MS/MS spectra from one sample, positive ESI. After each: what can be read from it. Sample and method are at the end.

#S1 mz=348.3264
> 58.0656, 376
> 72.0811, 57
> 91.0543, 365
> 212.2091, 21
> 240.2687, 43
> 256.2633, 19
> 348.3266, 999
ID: Composition C23H42NO+; not identified further. Likely class: Benzene and substituted derivatives. (p = 1.00). tR 251 s.

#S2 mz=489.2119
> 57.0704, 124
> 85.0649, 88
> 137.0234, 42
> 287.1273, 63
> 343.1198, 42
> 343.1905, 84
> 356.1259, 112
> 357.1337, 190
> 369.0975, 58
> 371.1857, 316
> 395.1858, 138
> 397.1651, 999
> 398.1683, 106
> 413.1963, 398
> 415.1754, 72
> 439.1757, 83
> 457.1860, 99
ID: Likely formula C26H32O9 ([M+H]+, ion C26H33O9+). (p = 0.96). tR 252 s.

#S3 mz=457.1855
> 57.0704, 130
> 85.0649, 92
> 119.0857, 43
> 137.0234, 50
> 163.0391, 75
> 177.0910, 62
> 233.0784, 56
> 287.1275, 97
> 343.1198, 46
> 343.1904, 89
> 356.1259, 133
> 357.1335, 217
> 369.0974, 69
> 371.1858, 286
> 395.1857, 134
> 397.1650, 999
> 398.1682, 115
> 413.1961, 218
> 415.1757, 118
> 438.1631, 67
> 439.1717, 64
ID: Composition C25H29O8+; not identified further. (p = 1.00). tR 252 s.

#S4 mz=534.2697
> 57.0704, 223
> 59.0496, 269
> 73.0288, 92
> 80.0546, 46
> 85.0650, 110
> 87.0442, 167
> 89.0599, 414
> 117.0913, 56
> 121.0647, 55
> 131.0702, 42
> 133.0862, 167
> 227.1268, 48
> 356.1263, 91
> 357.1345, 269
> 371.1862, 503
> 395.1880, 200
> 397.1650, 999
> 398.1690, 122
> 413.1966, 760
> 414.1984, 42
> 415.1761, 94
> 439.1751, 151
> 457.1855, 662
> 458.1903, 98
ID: Level 4: C28H36O9 | [M+NH4]+. tR 253 s.

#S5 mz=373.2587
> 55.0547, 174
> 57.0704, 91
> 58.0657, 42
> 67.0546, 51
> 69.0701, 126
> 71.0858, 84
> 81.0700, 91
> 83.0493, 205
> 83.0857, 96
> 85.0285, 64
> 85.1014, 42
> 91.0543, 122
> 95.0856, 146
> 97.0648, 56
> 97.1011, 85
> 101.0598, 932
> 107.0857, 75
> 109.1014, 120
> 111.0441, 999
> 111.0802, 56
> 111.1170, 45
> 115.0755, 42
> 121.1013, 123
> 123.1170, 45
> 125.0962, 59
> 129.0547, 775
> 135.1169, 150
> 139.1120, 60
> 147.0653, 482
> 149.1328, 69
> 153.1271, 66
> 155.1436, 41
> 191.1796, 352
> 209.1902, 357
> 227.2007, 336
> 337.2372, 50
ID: Likely formula C20H36O6 ([M+H]+, ion C20H37O6+). (p = 0.99). tR 253 s.

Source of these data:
Source given for the study: environmental samples
Mass spectrometer: Q Exactive
Preparation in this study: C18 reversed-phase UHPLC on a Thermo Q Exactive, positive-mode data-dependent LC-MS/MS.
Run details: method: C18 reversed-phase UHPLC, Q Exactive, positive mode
Title: EMP 500 Metabolomics
